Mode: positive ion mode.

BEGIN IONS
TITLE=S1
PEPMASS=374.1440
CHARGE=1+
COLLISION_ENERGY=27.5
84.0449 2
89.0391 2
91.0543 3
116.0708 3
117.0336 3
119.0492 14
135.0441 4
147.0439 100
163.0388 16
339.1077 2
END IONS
Ion C16H24NO9+, likely [M+NH4]+ of C16H20O9; structure open. Class: Cinnamic acids and derivatives.
Annotated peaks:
119.0492: C8H7O+
147.0439: C9H7O2+
163.0388: C9H7O3+

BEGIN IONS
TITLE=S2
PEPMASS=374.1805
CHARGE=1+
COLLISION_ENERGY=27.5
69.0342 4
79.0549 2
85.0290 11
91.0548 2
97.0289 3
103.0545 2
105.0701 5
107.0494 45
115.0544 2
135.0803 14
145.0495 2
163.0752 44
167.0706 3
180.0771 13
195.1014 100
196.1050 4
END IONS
Ion C17H28NO8+, likely [M+NH4]+ of C17H24O8; structure open. Class: Organooxygen compounds.
Annotated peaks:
85.0290: C4H5O2+
105.0701: C8H9+
107.0494: C7H7O+
135.0803: C9H11O+
163.0752: C10H11O2+
195.1014: C11H15O3+ loss of C6H13NO5

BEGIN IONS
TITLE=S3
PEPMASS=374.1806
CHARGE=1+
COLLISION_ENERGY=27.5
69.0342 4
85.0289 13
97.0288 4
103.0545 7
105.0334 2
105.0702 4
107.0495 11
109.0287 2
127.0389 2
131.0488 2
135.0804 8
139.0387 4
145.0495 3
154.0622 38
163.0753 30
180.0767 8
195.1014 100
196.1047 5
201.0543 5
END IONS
Ion C17H28NO8+, likely [M+NH4]+ of C17H24O8; structure open.
Annotated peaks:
69.0342: C4H5O+
85.0289: C4H5O2+
97.0288: C5H5O2+
103.0545: C8H7+
105.0702: C8H9+
107.0495: C7H7O+
135.0804: C9H11O+
139.0387: C7H7O3+
154.0622: C8H10O3+•
163.0753: C10H11O2+
195.1014: C11H15O3+ loss of C6H13NO5
201.0543: C12H9O3+ loss of C5H19NO5

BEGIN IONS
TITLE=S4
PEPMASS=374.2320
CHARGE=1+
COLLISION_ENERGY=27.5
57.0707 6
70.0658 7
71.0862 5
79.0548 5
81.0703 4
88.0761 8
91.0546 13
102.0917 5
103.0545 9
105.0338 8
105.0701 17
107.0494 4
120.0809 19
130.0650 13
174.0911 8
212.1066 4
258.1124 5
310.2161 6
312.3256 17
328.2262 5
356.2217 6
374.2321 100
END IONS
Composition C22H32NO4+; not identified further.
Annotated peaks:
57.0707: C4H9+
70.0658: C4H8N+
71.0862: C5H11+
79.0548: C6H7+
81.0703: C6H9+
88.0761: C4H10NO+
91.0546: C7H7+
102.0917: C5H12NO+
103.0545: C8H7+
105.0338: C7H5O+
105.0701: C8H9+
107.0494: C7H7O+
120.0809: C8H10N+
130.0650: C9H8N+
174.0911: C11H12NO+
212.1066: C14H14NO+ loss of C8H18O3
258.1124: C15H16NO3+ loss of C7H16O
310.2161: C21H28NO+ loss of CH2O2 + H2O
328.2262: C21H30NO2+ loss of CH2O2
356.2217: C22H30NO3+ loss of H2O
374.2321: precursor

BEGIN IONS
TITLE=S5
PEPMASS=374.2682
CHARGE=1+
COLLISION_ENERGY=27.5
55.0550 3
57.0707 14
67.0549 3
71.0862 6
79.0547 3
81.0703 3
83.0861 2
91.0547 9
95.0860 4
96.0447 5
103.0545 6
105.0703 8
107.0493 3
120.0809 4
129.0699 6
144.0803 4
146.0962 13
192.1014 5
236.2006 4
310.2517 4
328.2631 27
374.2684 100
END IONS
Ion C23H36NO3+, likely [M+H]+ of C23H35NO3; structure open.
Annotated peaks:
55.0550: C4H7+
57.0707: C4H9+
67.0549: C5H7+
71.0862: C5H11+
79.0547: C6H7+
81.0703: C6H9+
83.0861: C6H11+
91.0547: C7H7+
95.0860: C7H11+
96.0447: C5H6NO+
103.0545: C8H7+
105.0703: C8H9+
107.0493: C7H7O+
120.0809: C8H10N+
129.0699: C10H9+
144.0803: C10H10N+
146.0962: C10H12N+
192.1014: C11H14NO2+ loss of C12H22O
236.2006: C15H26NO+ loss of C8H10O2
328.2631: C22H34NO+ loss of CH2O2
374.2684: precursor
Ranked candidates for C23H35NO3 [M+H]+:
CCCCCCCCCCCC(=O)C=CNC(Cc1ccccc1)C(=O)O (in silico) (24%)
other (76%)

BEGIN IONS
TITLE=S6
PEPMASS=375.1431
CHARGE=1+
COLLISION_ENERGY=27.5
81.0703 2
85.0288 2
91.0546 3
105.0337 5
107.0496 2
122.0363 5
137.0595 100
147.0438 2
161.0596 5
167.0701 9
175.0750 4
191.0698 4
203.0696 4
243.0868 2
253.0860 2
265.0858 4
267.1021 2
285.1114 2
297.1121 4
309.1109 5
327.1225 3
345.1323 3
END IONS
Composition C20H23O7+; not identified further.
Annotated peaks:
105.0337: C7H5O+
137.0595: C8H9O2+
161.0596: C10H9O2+
167.0701: C9H11O3+
191.0698: C11H11O3+ loss of C9H12O4
265.0858: C17H13O3+ loss of C3H10O4
297.1121: C18H17O4+ loss of C2H6O3
Ranked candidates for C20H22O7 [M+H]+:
Nortrachelogenin, COc1cc(CC2COC(=O)C2(O)Cc2ccc(O)c(OC)c2)ccc1O (6%)
COc1cc(C2OCC3(OC3c3ccc(O)c(OC)c3)C2CO)ccc1O (4%)
other (90%)

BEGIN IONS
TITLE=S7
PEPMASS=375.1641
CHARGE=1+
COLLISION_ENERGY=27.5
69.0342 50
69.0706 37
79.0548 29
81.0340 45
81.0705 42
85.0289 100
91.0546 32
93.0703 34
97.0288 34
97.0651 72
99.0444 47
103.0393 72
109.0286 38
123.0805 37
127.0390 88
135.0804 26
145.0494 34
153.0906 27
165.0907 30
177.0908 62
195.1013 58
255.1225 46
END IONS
Best ion formula, uncertain: C17H27O9+.
Annotated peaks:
69.0342: C4H5O+
69.0706: C5H9+
79.0548: C6H7+
81.0340: C5H5O+
81.0705: C6H9+
85.0289: C4H5O2+
91.0546: C7H7+
93.0703: C7H9+
97.0288: C5H5O2+
97.0651: C6H9O+
99.0444: C5H7O2+
103.0393: C4H7O3+
109.0286: C6H5O2+
123.0805: C8H11O+
127.0390: C6H7O3+
135.0804: C9H11O+
145.0494: C6H9O4+
153.0906: C9H13O2+
165.0907: C10H13O2+
177.0908: C11H13O2+ loss of C6H14O7
195.1013: C11H15O3+ loss of C6H12O6
255.1225: C13H19O5+ loss of C4H8O4

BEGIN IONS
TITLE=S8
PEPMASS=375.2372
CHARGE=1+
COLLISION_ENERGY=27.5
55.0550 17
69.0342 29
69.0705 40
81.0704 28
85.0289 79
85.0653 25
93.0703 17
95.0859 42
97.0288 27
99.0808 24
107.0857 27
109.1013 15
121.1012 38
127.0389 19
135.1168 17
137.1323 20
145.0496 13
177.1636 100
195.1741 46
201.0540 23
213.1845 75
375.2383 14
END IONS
Composition C19H35O7+; not identified further.
Annotated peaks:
55.0550: C4H7+
69.0342: C4H5O+
69.0705: C5H9+
81.0704: C6H9+
85.0289: C4H5O2+
85.0653: C5H9O+
93.0703: C7H9+
95.0859: C7H11+
97.0288: C5H5O2+
99.0808: C6H11O+
107.0857: C8H11+
109.1013: C8H13+
121.1012: C9H13+
127.0389: C6H7O3+
135.1168: C10H15+
137.1323: C10H17+
145.0496: C6H9O4+
177.1636: C13H21+ loss of C6H14O7
195.1741: C13H23O+ loss of C6H12O6
213.1845: C13H25O2+ loss of C6H10O5
375.2383: precursor

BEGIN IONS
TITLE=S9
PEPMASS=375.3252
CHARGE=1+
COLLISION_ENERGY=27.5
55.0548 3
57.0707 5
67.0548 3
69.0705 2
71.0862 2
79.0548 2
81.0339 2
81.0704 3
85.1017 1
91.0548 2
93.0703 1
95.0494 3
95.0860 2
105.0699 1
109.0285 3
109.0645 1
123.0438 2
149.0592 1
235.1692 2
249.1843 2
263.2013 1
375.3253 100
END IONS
Composition C25H43O2+; not identified further.
Annotated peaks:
55.0548: C4H7+
57.0707: C4H9+
67.0548: C5H7+
69.0705: C5H9+
71.0862: C5H11+
79.0548: C6H7+
81.0339: C5H5O+
81.0704: C6H9+
85.1017: C6H13+
91.0548: C7H7+
93.0703: C7H9+
95.0494: C6H7O+
95.0860: C7H11+
105.0699: C8H9+
109.0285: C6H5O2+
109.0645: C7H9O+
123.0438: C7H7O2+
149.0592: C9H9O2+
235.1692: C15H23O2+ loss of C10H20
249.1843: C16H25O2+ loss of C9H18
263.2013: C17H27O2+ loss of C8H16
375.3253: precursor

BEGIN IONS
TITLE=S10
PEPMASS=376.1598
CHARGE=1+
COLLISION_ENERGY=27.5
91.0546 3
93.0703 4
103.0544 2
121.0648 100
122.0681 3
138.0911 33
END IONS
Best ion formula, uncertain: C16H26NO9+.
Annotated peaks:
93.0703: C7H9+
121.0648: C8H9O+
138.0911: C8H12NO+

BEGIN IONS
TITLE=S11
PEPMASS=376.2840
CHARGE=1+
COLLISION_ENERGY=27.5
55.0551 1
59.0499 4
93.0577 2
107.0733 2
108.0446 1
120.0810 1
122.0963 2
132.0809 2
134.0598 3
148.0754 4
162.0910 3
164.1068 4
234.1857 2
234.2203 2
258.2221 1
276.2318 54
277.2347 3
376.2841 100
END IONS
Composition C23H38NO3+; not identified further.
Annotated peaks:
59.0499: C3H7O+
122.0963: C8H12N+
134.0598: C8H8NO+
148.0754: C9H10NO+
162.0910: C10H12NO+
164.1068: C10H14NO+
276.2318: C18H30NO+ loss of C5H8O2
376.2841: precursor

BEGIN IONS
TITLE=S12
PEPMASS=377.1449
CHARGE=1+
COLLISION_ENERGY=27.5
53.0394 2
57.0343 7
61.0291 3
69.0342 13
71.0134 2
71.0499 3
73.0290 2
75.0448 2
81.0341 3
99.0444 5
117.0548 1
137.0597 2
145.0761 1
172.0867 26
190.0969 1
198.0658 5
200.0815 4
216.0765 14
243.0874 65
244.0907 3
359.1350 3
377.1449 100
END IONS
Putatively Riboflavin (C17H20N4O6, [M+H]+): Cc1cc2nc3c(=O)[nH]c(=O)nc-3n(CC(O)C(O)C(O)CO)c2cc1C. Class: Organoheterocyclic compounds / Pteridines and derivatives. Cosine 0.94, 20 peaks.
Annotated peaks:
53.0394: C4H5+
57.0343: C3H5O+
61.0291: C2H5O2+
69.0342: C4H5O+
71.0134: C3H3O2+
71.0499: C4H7O+
73.0290: C3H5O2+
75.0448: C3H7O2+
81.0341: C5H5O+
99.0444: C5H7O2+
117.0548: C5H9O3+
172.0867: C10H10N3+
190.0969: C10H12N3O+ loss of C7H9NO5
198.0658: C11H8N3O+ loss of C6H13NO5
200.0815: C11H10N3O+ loss of C6H11NO5
216.0765: C11H10N3O2+ loss of C6H11NO4
359.1350: C17H19N4O5+ loss of H2O
377.1449: precursor

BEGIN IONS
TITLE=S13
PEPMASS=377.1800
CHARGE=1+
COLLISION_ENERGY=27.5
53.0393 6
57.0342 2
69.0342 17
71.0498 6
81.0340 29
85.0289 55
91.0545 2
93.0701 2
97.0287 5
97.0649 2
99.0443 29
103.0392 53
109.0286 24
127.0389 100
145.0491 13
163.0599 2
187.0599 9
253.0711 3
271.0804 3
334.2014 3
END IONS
Composition C17H29O9+; not identified further.
Annotated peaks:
53.0393: C4H5+
69.0342: C4H5O+
71.0498: C4H7O+
81.0340: C5H5O+
85.0289: C4H5O2+
97.0287: C5H5O2+
99.0443: C5H7O2+
103.0392: C4H7O3+
109.0286: C6H5O2+
127.0389: C6H7O3+
145.0491: C6H9O4+
187.0599: C8H11O5+ loss of C9H18O4
Ranked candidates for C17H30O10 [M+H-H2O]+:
CCCC(C)OC1OC(COC(=O)CC(C)(O)CC(=O)O)C(O)C(O)C1O (11%)
other (89%)

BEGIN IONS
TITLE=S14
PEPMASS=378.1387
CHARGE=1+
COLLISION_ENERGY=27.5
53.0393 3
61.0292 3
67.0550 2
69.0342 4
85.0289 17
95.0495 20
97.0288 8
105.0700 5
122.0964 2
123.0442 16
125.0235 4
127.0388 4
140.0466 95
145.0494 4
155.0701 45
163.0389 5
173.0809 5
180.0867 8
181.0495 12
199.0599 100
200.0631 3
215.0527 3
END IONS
Glucosyringic acid, COc1cc(C(=O)O)cc(OC)c1OC1OC(CO)C(O)C(O)C1O or a close isomer (C15H20O10, [M+NH4]+).
Annotated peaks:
69.0342: C4H5O+
85.0289: C4H5O2+
95.0495: C6H7O+
97.0288: C5H5O2+
105.0700: C8H9+
123.0442: C7H7O2+
125.0235: C6H5O3+
127.0388: C6H7O3+
140.0466: C7H8O3+•
155.0701: C8H11O3+
163.0389: C9H7O3+
173.0809: C8H13O4+
180.0867: C6H14NO5+ loss of C9H10O5
181.0495: C9H9O4+ loss of C6H15NO6
199.0599: C9H11O5+ loss of C6H13NO5
Ranked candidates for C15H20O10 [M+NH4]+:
Glucosyringic acid, COc1cc(C(=O)O)cc(OC)c1OC1OC(CO)C(O)C(O)C1O (40%)
Benzoic acid + 1O, 2MeO, O-Hex, COc1cc(C(=O)OC2OC(CO)C(O)C(O)C2O)cc(OC)c1O (12%)
other (48%)

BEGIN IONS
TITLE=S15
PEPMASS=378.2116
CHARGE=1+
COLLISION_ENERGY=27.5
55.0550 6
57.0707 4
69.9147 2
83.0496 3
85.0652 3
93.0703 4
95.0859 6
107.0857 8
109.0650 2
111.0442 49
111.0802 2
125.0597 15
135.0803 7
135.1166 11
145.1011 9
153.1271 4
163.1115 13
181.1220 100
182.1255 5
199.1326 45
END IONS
Ion C17H32NO8+, likely [M+NH4]+ of C17H28O8; structure open.
Annotated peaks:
55.0550: C4H7+
95.0859: C7H11+
107.0857: C8H11+
111.0442: C6H7O2+
125.0597: C7H9O2+
135.0803: C9H11O+
135.1166: C10H15+
145.1011: C11H13+
163.1115: C11H15O+
181.1220: C11H17O2+ loss of C6H15NO6
199.1326: C11H19O3+ loss of C6H13NO5

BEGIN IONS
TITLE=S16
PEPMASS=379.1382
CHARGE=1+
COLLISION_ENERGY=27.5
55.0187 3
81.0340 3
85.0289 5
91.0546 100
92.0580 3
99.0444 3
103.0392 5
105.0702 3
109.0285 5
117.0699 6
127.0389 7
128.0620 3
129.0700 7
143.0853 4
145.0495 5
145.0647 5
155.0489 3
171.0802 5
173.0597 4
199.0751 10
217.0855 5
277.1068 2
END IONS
Composition C19H23O8+; not identified further.
Annotated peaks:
85.0289: C4H5O2+
91.0546: C7H7+
103.0392: C4H7O3+
109.0285: C6H5O2+
117.0699: C9H9+
127.0389: C6H7O3+
129.0700: C10H9+
143.0853: C11H11+
145.0495: C6H9O4+
145.0647: C10H9O+
171.0802: C12H11O+
173.0597: C11H9O2+
199.0751: C13H11O2+ loss of C6H12O6
217.0855: C13H13O3+ loss of C6H10O5

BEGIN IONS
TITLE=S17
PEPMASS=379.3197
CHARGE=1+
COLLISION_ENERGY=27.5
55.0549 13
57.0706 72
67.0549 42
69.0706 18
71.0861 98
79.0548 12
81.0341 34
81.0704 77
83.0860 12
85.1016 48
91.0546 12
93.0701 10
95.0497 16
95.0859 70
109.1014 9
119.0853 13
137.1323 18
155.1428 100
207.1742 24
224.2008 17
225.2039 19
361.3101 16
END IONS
Composition C24H43O3+; not identified further.
Annotated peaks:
55.0549: C4H7+
57.0706: C4H9+
67.0549: C5H7+
69.0706: C5H9+
71.0861: C5H11+
79.0548: C6H7+
81.0341: C5H5O+
81.0704: C6H9+
83.0860: C6H11+
85.1016: C6H13+
91.0546: C7H7+
93.0701: C7H9+
95.0497: C6H7O+
95.0859: C7H11+
109.1014: C8H13+
119.0853: C9H11+
137.1323: C10H17+
155.1428: C10H19O+
207.1742: C14H23O+ loss of C10H20O2
361.3101: C24H41O2+ loss of H2O

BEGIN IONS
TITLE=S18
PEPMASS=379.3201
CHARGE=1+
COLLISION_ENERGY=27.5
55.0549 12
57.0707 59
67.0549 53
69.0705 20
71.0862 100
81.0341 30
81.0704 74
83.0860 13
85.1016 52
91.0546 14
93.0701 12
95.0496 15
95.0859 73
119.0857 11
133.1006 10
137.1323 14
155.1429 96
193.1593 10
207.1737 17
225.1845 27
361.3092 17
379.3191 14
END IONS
Composition C24H43O3+; not identified further.
Annotated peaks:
55.0549: C4H7+
57.0707: C4H9+
67.0549: C5H7+
69.0705: C5H9+
71.0862: C5H11+
81.0341: C5H5O+
81.0704: C6H9+
83.0860: C6H11+
85.1016: C6H13+
91.0546: C7H7+
93.0701: C7H9+
95.0496: C6H7O+
95.0859: C7H11+
119.0857: C9H11+
133.1006: C10H13+
137.1323: C10H17+
155.1429: C10H19O+
193.1593: C13H21O+ loss of C11H22O2
207.1737: C14H23O+ loss of C10H20O2
225.1845: C14H25O2+ loss of C10H18O
361.3092: C24H41O2+ loss of H2O
379.3191: precursor

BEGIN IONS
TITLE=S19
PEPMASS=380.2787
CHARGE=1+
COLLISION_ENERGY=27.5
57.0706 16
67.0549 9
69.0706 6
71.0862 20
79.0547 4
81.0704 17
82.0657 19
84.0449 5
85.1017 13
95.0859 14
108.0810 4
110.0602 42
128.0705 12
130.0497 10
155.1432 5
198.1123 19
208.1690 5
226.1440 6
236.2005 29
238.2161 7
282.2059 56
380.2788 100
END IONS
Composition C22H38NO4+; not identified further.
Annotated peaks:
57.0706: C4H9+
67.0549: C5H7+
69.0706: C5H9+
71.0862: C5H11+
79.0547: C6H7+
81.0704: C6H9+
82.0657: C5H8N+
84.0449: C4H6NO+
85.1017: C6H13+
95.0859: C7H11+
108.0810: C7H10N+
110.0602: C6H8NO+
128.0705: C6H10NO2+
130.0497: C5H8NO3+
155.1432: C10H19O+
198.1123: C10H16NO3+ loss of C12H22O
208.1690: C13H22NO+ loss of C9H16O3
226.1440: C12H20NO3+ loss of C10H18O
236.2005: C15H26NO+ loss of C7H12O3
238.2161: C15H28NO+ loss of C7H10O3
282.2059: C16H28NO3+ loss of C6H10O
380.2788: precursor

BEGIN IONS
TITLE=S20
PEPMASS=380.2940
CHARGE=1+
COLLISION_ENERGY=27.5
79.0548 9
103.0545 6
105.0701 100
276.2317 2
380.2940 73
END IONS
Composition C26H38NO+; not identified further.
Annotated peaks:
79.0548: C6H7+
103.0545: C8H7+
105.0701: C8H9+
380.2940: precursor

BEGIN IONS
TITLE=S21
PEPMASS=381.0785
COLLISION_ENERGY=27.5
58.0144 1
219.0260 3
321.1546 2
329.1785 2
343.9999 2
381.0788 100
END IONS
Unassigned.

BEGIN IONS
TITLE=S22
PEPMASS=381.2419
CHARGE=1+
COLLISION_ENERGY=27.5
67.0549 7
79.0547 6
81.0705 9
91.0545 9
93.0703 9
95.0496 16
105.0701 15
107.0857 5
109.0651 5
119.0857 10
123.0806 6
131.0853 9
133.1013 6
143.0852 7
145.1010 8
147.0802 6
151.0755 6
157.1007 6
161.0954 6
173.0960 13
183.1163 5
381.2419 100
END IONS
Composition C25H33O3+; not identified further.
Annotated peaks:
67.0549: C5H7+
79.0547: C6H7+
81.0705: C6H9+
91.0545: C7H7+
93.0703: C7H9+
95.0496: C6H7O+
105.0701: C8H9+
107.0857: C8H11+
109.0651: C7H9O+
119.0857: C9H11+
123.0806: C8H11O+
131.0853: C10H11+
133.1013: C10H13+
143.0852: C11H11+
145.1010: C11H13+
147.0802: C10H11O+
151.0755: C9H11O2+
157.1007: C12H13+
161.0954: C11H13O+
173.0960: C12H13O+
183.1163: C14H15+ loss of C11H18O3
381.2419: precursor

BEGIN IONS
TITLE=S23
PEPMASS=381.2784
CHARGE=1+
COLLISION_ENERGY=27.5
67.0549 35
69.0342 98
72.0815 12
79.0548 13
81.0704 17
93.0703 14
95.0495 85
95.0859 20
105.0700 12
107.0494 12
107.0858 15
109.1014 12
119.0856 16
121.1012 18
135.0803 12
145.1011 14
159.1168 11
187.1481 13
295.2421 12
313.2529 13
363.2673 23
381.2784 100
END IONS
Composition C26H37O2+; not identified further.
Annotated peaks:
67.0549: C5H7+
69.0342: C4H5O+
79.0548: C6H7+
81.0704: C6H9+
93.0703: C7H9+
95.0495: C6H7O+
95.0859: C7H11+
105.0700: C8H9+
107.0494: C7H7O+
107.0858: C8H11+
109.1014: C8H13+
119.0856: C9H11+
121.1012: C9H13+
135.0803: C9H11O+
145.1011: C11H13+
159.1168: C12H15+
187.1481: C14H19+ loss of C12H18O2
295.2421: C22H31+ loss of C4H6O2
313.2529: C22H33O+ loss of C4H4O
363.2673: C26H35O+ loss of H2O
381.2784: precursor

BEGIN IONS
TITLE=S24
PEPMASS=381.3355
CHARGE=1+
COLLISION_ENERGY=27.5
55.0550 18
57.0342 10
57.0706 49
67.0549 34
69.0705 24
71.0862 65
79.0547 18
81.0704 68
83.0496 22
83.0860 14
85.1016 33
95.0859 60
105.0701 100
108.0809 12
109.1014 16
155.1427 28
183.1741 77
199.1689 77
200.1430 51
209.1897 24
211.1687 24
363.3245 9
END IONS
Best ion formula, uncertain: C24H45O3+.
Annotated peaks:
55.0550: C4H7+
57.0342: C3H5O+
57.0706: C4H9+
67.0549: C5H7+
69.0705: C5H9+
71.0862: C5H11+
79.0547: C6H7+
81.0704: C6H9+
83.0496: C5H7O+
83.0860: C6H11+
85.1016: C6H13+
95.0859: C7H11+
105.0701: C8H9+
109.1014: C8H13+
155.1427: C10H19O+
183.1741: C12H23O+ loss of C12H22O2
199.1689: C12H23O2+ loss of C12H22O
209.1897: C14H25O+ loss of C10H20O2
211.1687: C13H23O2+ loss of C11H22O

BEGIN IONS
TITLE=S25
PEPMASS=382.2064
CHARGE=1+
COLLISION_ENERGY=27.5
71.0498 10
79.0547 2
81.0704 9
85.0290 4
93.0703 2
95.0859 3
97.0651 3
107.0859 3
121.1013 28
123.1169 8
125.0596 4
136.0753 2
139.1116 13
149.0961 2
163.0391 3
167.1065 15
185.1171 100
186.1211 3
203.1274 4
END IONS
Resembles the [M+NH4]+ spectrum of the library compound (CC1=C(COC2OC(CO)C(O)C(O)C2O)C(C(CO)C(=O)O)CC1, m/z 380.1915); the precursor differs by +H2. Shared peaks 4, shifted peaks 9. Formula C16H28O9, [M+NH4]+. The formula is firmer than the structure. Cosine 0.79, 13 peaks.
Annotated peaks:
79.0547: C6H7+
81.0704: C6H9+
93.0703: C7H9+
95.0859: C7H11+
97.0651: C6H9O+
107.0859: C8H11+
121.1013: C9H13+
123.1169: C9H15+
139.1116: C9H15O+
149.0961: C10H13O+
167.1065: C10H15O2+
185.1171: C10H17O3+ loss of C6H15NO6

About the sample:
Organism listed for the study: Houttuynia cordata
MS platform: Q Exactive
Data set: Reference metabolome of Houttuynia cordata, several tissues, redundant spectra removed
